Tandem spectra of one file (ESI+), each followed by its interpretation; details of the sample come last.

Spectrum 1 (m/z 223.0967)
223.0961 399 C12H15O4+ precursor
205.0865 38
200.9918 32
183.8376 38
177.1272 40
177.0910 74 C11H13O2+ (CH2O2 lost)
171.0290 349
163.0753 55 C10H11O2+ (C2H4O2 lost)
153.0184 999 C7H5O4+ (C5H10 lost)
139.9358 34
125.0150 36
121.0651 41 C8H9O+
117.0697 61 C9H9+
95.0856 41 C7H11+
95.0494 59 C6H7O+
79.0548 40 C6H7+
78.0733 33
72.9532 43
70.8821 35
58.0657 64
-> Ion formula C12H15O4+; adduct and structure open. (p = 1.00). Retention 2.8 min.
Ranked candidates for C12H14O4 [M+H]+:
  7-methyl-2-propyl-2,3-dihydropyrano[4,3-b]pyran-4,5-dione, CCCC1CC(=O)c2c(cc(C)oc2=O)O1: 0.22
  4-hydroxy-6-methyl-3-[(E)-4-methylpent-2-enoyl]pyran-2-one, Cc1cc(O)c(C(=O)C=CC(C)C)c(=O)o1: 0.19
  5,7-dihydroxy-2-propyl-2,3-dihydrochromen-4-one, CCCC1CC(=O)c2c(O)cc(O)cc2O1: 0.07
  3-hex-2-enoyl-4-hydroxy-6-methylpyran-2-one, CCCC=CC(=O)c1c(O)cc(C)oc1=O: 0.04
  Cc1cc2c(c(=O)o1)C(=O)CC(C(C)C)O2: 0.03
  none of these: 0.45

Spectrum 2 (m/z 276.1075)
253.8799 54
241.1746 48
170.0805 69 C8H12NO3+
168.0661 60 C8H10NO3+
126.0550 999 C6H8NO2+
124.8878 49
87.0442 231 C4H7O2+
84.0447 410 C4H6NO+
73.8941 49
69.9795 53
59.0494 53 C3H7O+
-> Ion formula C11H18NO7+; adduct and structure open. (p = 1.00). Retention 2.8 min.
Ranked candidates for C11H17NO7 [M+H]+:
  CC(O)=NC1C2OCC(O2)C(O)C1OC(C)C(=O)O: 0.15
  C=CC(=O)N(C(C)=O)C1C(O)OC(CO)C(O)C1O: 0.06
  none of these: 0.79

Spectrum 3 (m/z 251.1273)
251.1271 280 C14H19O4+ precursor
241.0238 64
233.1155 212
215.1065 90 C14H15O2+ (2 H2O lost)
205.1227 333 C13H17O2+ (CH2O2 lost)
193.0856 974 C11H13O3+ (C3H6O lost)
191.1066 999 C12H15O2+ (C2H4O2 lost)
191.0706 99 C11H11O3+ (C3H8O lost)
187.1120 223 C13H15O+ (CH2O2 + H2O lost)
173.0957 56 C12H13O+ (C2H6O3 lost)
169.1026 64
163.1117 94 C11H15O+ (C3H4O3 lost)
159.1161 72 C12H15+ (C2H4O4 lost)
151.0754 125 C9H11O2+
149.0964 445 C10H13O+
145.1013 94 C11H13+
140.9889 64
131.0854 65 C10H11+
121.0646 76 C8H9O+
119.0858 68 C9H11+
109.0649 84 C7H9O+
107.0852 53 C8H11+
95.0860 87 C7H11+
93.0701 69 C7H9+
81.1155 52
81.0700 99 C6H9+
-> C14H19O4+; most likely C14H18O4 as [M+H]+. No structure assigned. (p = 0.91). Retention 2.9 min.

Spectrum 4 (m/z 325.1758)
308.1507 22
200.0922 44 C9H14NO4+
183.0658 40
182.0812 106 C9H12NO3+
165.0543 74 C9H9O3+
164.0706 32
137.0598 34
136.0756 73 C8H10NO+
127.0947 31
126.0914 999 C7H12NO+
83.0857 321 C6H11+
55.0547 103 C4H7+
-> Ion formula probably C16H25N2O5+. (p = 0.58). Retention 2.9 min.

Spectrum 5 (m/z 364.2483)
364.2491 999 C21H34NO4+ precursor
272.1857 212 C14H26NO4+ (C7H8 lost)
221.0432 10
195.0833 14
194.0802 16
152.0711 11
131.0857 11
114.1273 11
92.0579 18
91.0543 585 C7H7+
58.0656 113 C3H8N+
56.0270 8
-> Ion formula C21H34NO4+; adduct and structure open. (p = 0.92). Retention 2.9 min.

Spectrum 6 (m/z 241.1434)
241.1428 904 C13H21O4+ precursor
223.1339 280 C13H19O3+ (H2O lost)
205.1225 999 C13H17O2+ (2 H2O lost)
195.1379 229 C12H19O2+ (CH2O2 lost)
187.1119 690 C13H15O+ (3 H2O lost)
177.1276 424 C12H17O+ (CH2O2 + H2O lost)
169.1012 365 C13H13+ (H8O4 lost)
167.1433 172
163.1120 157 C11H15O+ (C2H6O3 lost)
159.1170 515 C12H15+ (CH6O4 lost)
149.1328 146 C11H17+ (C2H4O4 lost)
145.1010 404 C11H13+ (C2H8O4 lost)
141.0699 134 C11H9+
135.1168 172 C10H15+
131.0856 110 C10H11+
121.0648 879 C8H9O+
117.0702 108 C9H9+
111.0442 143
107.0855 161 C8H11+
107.0492 361 C7H7O+
97.0649 120
95.0855 225 C7H11+
93.0702 194 C7H9+
91.0545 196 C7H7+
83.0492 66
81.0702 346 C6H9+
79.0545 190 C6H7+
67.0546 210 C5H7+
-> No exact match. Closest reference: Isolactarorufin, CC1(C)CC2C(C1)C(C)(O)C13CC1(COC3=O)C2O ([M+H]+ 267.1591), shifted by -26.0157 (-C2H2). Formula C13H20O4, [M+H]+. The scaffold is a hypothesis. Retention 3.0 min.

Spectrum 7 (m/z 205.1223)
205.1221 999 C13H17O2+ precursor
188.1150 72
187.1122 488 C13H15O+ (H2O lost)
177.1274 425 C12H17O+ (CO lost)
169.1012 320 C13H13+ (2 H2O lost)
160.1218 54
159.1167 419 C12H15+ (CH2O2 lost)
149.0966 345 C10H13O+ (C3H4O lost)
149.0242 48
145.1015 511 C11H13+ (C2H4O2 lost)
145.0650 71 C10H9O+ (C3H8O lost)
143.0864 52 C11H11+ (C2H6O2 lost)
141.0703 87 C11H9+ (C2H8O2 lost)
131.0859 88 C10H11+ (C3H6O2 lost)
125.0602 49 C7H9O2+ (C6H8 lost)
121.0653 231 C8H9O+ (C5H8O lost)
120.0813 187
117.0705 55 C9H9+ (C4H8O2 lost)
109.0650 98 C7H9O+ (C6H8O lost)
107.0494 184 C7H7O+ (C6H10O lost)
105.0704 166 C8H9+
93.0701 67 C7H9+
91.0547 246 C7H7+
81.0703 83 C6H9+
81.0018 41
79.0548 175 C6H7+
58.9078 35
-> The ion is best explained as C13H17O2+. Possibly an in-source product of scan 3. Retention 3.0 min.

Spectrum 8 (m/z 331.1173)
331.1171 34 C18H19O6+ precursor
313.2162 108
313.1805 41
313.1076 181 C18H17O5+ (H2O lost)
295.2046 49
295.0964 50 C18H15O4+ (2 H2O lost)
253.1956 28
177.8803 26
173.1322 28
165.0553 75 C9H9O3+
163.1116 22
161.0601 40 C10H9O2+
159.1169 29
157.1014 34
149.0598 999 C9H9O2+
147.1171 45 C11H15+
145.1011 37
135.1175 22
133.1010 23
123.1180 23
123.0440 147 C7H7O2+
121.1011 24
121.0654 34
107.0857 39
105.0698 23
95.0857 34
93.0701 39
81.0700 35
-> C18H19O6+; most likely C18H18O6 as [M+H]+. No structure assigned. (p = 0.94). Retention 3.0 min.
Ranked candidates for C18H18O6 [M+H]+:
  3,4-bis[(3,4-dihydroxyphenyl)methyl]oxolan-2-one, O=C1OCC(Cc2ccc(O)c(O)c2)C1Cc1ccc(O)c(O)c1: 0.13
  O=C1OCC(Cc2cc(O)cc(O)c2)C1Cc1cc(O)cc(O)c1 (in silico): 0.06
  none of these: 0.81

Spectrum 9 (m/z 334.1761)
334.1752 999 C17H24N3O4+ precursor
316.1658 710 C17H22N3O3+ (H2O lost)
274.1552 440 C15H20N3O2+ (C2H4O2 lost)
224.2805 61
205.0827 60
194.0819 130 C10H12NO3+
133.0810 59
131.0856 78 C10H11+
64.0043 50
-> C17H24N3O4+; most likely C17H23N3O4 as [M+H]+. No structure assigned. (p = 0.88). Retention 3.0 min.

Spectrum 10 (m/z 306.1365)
306.1364 921 C13H24NO5S+ precursor
289.1549 37
288.1262 759 C13H22NO4S+ (H2O lost)
270.1145 33
260.1313 161 C12H22NO3S+ (CH2O2 lost)
242.1211 372 C12H20NO2S+ (CH2O2 + H2O lost)
228.1054 527 C11H18NO2S+ (C2H6O3 lost)
224.1104 62 C12H18NOS+ (CH6O4 lost)
202.0975 70
201.0943 999 C10H17O2S+
196.1156 71 C11H18NS+
182.1001 102 C10H16NS+
181.1045 38
180.1023 237 C10H14NO2+
172.0425 279 C7H10NO2S+
166.0862 73 C9H12NO2+
158.0268 96 C6H8NO2S+
153.0731 89 C9H13S+
146.0271 564 C5H8NO2S+
138.0909 89 C8H12NO+
129.0731 36
126.0371 34
124.0759 80 C7H10NO+
100.0215 92 C4H6NS+
95.0856 333 C7H11+
87.0264 207 C4H7S+
81.0699 35
67.0545 62 C5H7+
-> C13H24NO5S+; most likely C13H23NO5S as [M+H]+. No structure assigned. (p = 0.98). Retention 3.1 min.

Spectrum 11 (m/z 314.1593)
314.1586 98 C15H24NO6+ precursor
297.2199 14
297.1537 16
296.1481 126
279.1442 16
278.1391 102 C15H20NO4+ (2 H2O lost)
270.7165 11
269.1917 21
267.1747 18
250.1450 49
237.1317 12
236.1289 166 C13H18NO3+ (C2H6O3 lost)
224.1293 11
196.1344 55
195.1183 14
194.1171 12
186.1124 15
173.1338 15
173.0967 16
171.1177 18
149.0968 12
145.1023 12
127.0954 36
126.0914 999 C7H12NO+
101.0234 33
93.0702 13
83.0858 360 C6H11+
55.0548 133 C4H7+
-> Ion formula C15H24NO6+; adduct and structure open. Class: Carboxylic acids and derivatives. (p = 0.97). Retention 3.3 min.

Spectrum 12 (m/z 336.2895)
336.2898 999 C21H38NO2+ precursor
319.1531 8
318.2780 6
301.1424 7
245.2306 7
244.2273 137 C14H30NO2+ (C7H8 lost)
228.2326 64 C14H30NO+
226.2166 55 C14H28NO+
211.1164 5
210.2225 19 C14H28N+
182.0810 11
164.0695 7
109.1013 6
95.0857 12
92.0575 11
91.0543 395 C7H7+
83.0857 7
81.0702 7
69.0700 8
58.0656 108 C3H8N+
55.0548 6
-> C21H38NO2+; most likely C21H38NO2 as [M]+. No structure assigned. (p = 0.94). Retention 3.3 min.
Ranked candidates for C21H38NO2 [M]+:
  C[N+](C)(CCCCCCCCCCC(O)CO)Cc1ccccc1 (in silico): 0.18
  none of these: 0.82

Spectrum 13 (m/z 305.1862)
305.1859 64 C17H25N2O3+ precursor
246.1686 36
245.1651 119 C15H21N2O+ (C2H4O2 lost)
181.1055 232
180.1021 999 C10H14NO2+
168.1024 38
167.0899 40
166.0864 228 C9H12NO2+
162.0917 17
139.0947 21
138.0915 141 C8H12NO+
126.0916 18
124.0758 77 C7H10NO+
121.0887 19
120.0809 31
110.0966 15
109.0844 12
108.0808 55 C7H10N+
95.0856 76 C7H11+
93.0702 11
83.0857 12
67.0546 23
-> Ion formula C17H25N2O3+; adduct and structure open. (p = 0.98). Retention 3.4 min.

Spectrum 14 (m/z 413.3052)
413.3055 944 C27H41O3+ precursor
396.3006 120
395.2948 999 C27H39O2+ (H2O lost)
377.2841 616 C27H37O+ (2 H2O lost)
307.2012 120
269.1895 173 C19H25O+
251.1795 289 C19H23+
249.1640 124
223.1478 205 C17H19+
213.1637 127 C16H21+
211.1485 130 C16H19+
209.1327 162 C16H17+
197.1327 151 C15H17+
185.1326 118 C14H17+
183.1176 129 C14H15+
182.1175 379
173.1328 159 C13H17+
171.1172 180 C13H15+
159.1169 211 C12H15+
157.1011 211 C12H13+
145.1013 164 C11H13+
133.1012 117 C10H13+
121.1012 125 C9H13+
109.1014 383 C8H13+
107.0857 224 C8H11+
95.0857 201 C7H11+
81.0702 370
69.0703 122
-> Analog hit: 5beta-Bufol | CC(CCCC(C)(O)CO)C1CCC2C3C(O)CC4CC(O)CCC4(C)C3CC(O)C12C | [M+H-2H2O]+ | delta -4.0313 | -H4. Ion formula C27H41O3+. The link is tentative. Retention 3.4 min.

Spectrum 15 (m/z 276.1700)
276.1685 102 C15H22N3O2+ precursor
259.1339 26
238.2739 17
233.1846 34
232.1808 999 C14H22N3+ (CO2 lost)
231.1383 60
215.1550 21
188.1435 33
162.1026 55 C9H12N3+
159.1167 25
150.1277 169 C10H16N+
147.1172 18
145.1007 30
138.1278 124 C9H16N+
133.1011 34
131.0945 15
131.0849 30
119.0853 23
107.0855 20
105.0702 61 C8H9+
97.0641 17
95.0854 16
95.0605 416 C5H7N2+
94.0648 30
93.0695 19
91.0545 31
81.0702 29
55.0547 16
-> Ion formula C15H22N3O2+; adduct and structure open. (p = 0.95). Retention 3.4 min.
Ranked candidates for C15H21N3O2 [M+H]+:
  CCCCCc1cccn1C(Cc1cnc[nH]1)C(=O)O (in silico): 0.12
  none of these: 0.88

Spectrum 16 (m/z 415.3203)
415.3210 999 C27H43O3+ precursor
397.3109 462 C27H41O2+ (H2O lost)
379.3006 235 C27H39O+ (2 H2O lost)
325.2527 78
297.2216 101
285.2209 69 C20H29O+
271.2057 236 C19H27O+
253.1954 230
199.1481 80 C15H19+
197.1328 96
171.1167 74 C13H15+
161.1328 72 C12H17+
159.1175 259 C12H15+
149.1327 71
147.1170 218 C11H15+
145.1013 305 C11H13+
141.0910 94
135.1168 71
121.1011 88 C9H13+
119.0856 195 C9H11+
109.1015 389 C8H13+
107.0855 376 C8H11+
105.0699 79 C8H9+
95.0859 188 C7H11+
93.0701 108 C7H9+
81.0701 198 C6H9+
79.0544 69 C6H7+
69.0703 106 C5H9+
-> Level 3: related to the [M+H-2H2O]+ ion of 2alpha,3beta,12alpha,21,24(R),25-Hexahydroxylanost-8-ene, CC(C)(O)C(O)CCC(CO)C1CCC2(C)C3=C(CC(O)C12C)C1(C)CC(O)C(O)C(C)(C)C1CC3, with -C3H6O (-58.0419 Da). That gives C27H43O3+. The scaffold is a hypothesis. Retention 3.6 min.

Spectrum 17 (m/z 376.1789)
376.1778 115 C17H30NO6S+ precursor
359.1513 19
358.2246 50
340.2131 54
335.0606 22
330.1740 82 C16H28NO4S+ (CH2O2 lost)
322.2012 14
314.1475 79
313.1465 999 C16H25O4S+ (CH5NO2 lost)
295.1338 12
232.1792 12
231.1748 291 C16H23O+
214.1689 14
213.1639 107 C16H21+
173.1328 92 C13H17+
171.1163 16
161.1328 24
157.1016 25
149.1335 12
149.0963 83 C10H13O+
146.0815 24
145.1013 13
135.0809 46 C9H11O+
131.0860 24
128.0711 20
109.1015 14
95.0859 17
81.0701 16
-> Best formula C17H29NO6S as [M+H]+; not identified further. Retention 3.6 min.

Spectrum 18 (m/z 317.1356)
317.1362 389 C16H22NaO5+ precursor
300.1284 97
299.1252 999 C16H20NaO4+ (H2O lost)
271.2049 44
270.1937 12
253.1959 36
187.1477 13
171.1175 11
149.0963 11
147.1168 12
145.1013 12
133.1013 15
131.0857 24
119.0859 10
109.1011 25
107.0857 12
93.0700 14
-> C16H22NaO5+; most likely C16H22O5 as [M+Na]+. No structure assigned. (p = 0.96). Retention 3.7 min.

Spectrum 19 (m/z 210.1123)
210.1126 999 C11H16NO3+ precursor
195.0892 59 C10H13NO3+•
191.1446 14
191.1065 28
181.1015 16
151.1118 16 C10H15O+ (CHNO2 lost)
150.0917 19 C9H12NO+ (C2H4O2 lost)
136.0759 141 C8H10NO+ (C3H6O2 lost)
135.1172 16 C10H15+ (CHNO3 lost)
128.9512 29
107.0858 16 C8H11+
93.0699 17 C7H9+
84.9599 34
81.0699 21 C6H9+
79.0541 16 C6H7+
69.0338 13 C4H5O+
50.0619 12
-> Ion formula C11H16NO3+; adduct and structure open. (p = 0.95). Retention 3.8 min.

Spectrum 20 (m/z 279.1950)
279.1945 58 C17H27O3+ precursor
261.1848 338 C17H25O2+ (H2O lost)
243.1746 147 C17H23O+ (2 H2O lost)
233.1896 102 C16H25O+ (CH2O2 lost)
225.1638 41 C17H21+ (3 H2O lost)
216.1829 77
215.1796 999 C16H23+ (CH2O2 + H2O lost)
187.1482 42 C14H19+ (C3H8O3 lost)
179.1068 108 C11H15O2+
173.1325 45 C13H17+
159.1170 343 C12H15+
151.1122 78 C10H15O+
149.1324 75 C11H17+
147.1168 44 C11H15+
145.1011 59 C11H13+
135.1168 40 C10H15+
133.1013 223 C10H13+
121.1010 81 C9H13+
119.0856 58 C9H11+
109.1012 40 C8H13+
107.0854 95 C8H11+
105.0698 50 C8H9+
95.0854 87 C7H11+
93.0699 50 C7H9+
83.0857 83 C6H11+
81.0701 190 C6H9+
79.0546 37 C6H7+
67.0545 36 C5H7+
-> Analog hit: 12,15-dihydroxy-7-methyl-8-oxabicyclo[11.3.0]hexadeca-2,10-dien-9-one | CC1CCCC=CC2CC(O)CC2C(O)C=CC(=O)O1 | [M+H-H2O]+ | delta +16.0313 | +CH4. That gives C17H27O3+. The formula is firmer than the structure. Retention 3.8 min.

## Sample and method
Organism or sample type: Rattus norvegicus
Mass spectrometer: Q Exactive
Preparation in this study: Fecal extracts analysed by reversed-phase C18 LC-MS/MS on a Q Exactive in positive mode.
Sample: treatment: prebiotic diet; material: feces; setting: chronic disruption of rhythms
Data set: ONR Primary - Rat - fecal
Accession: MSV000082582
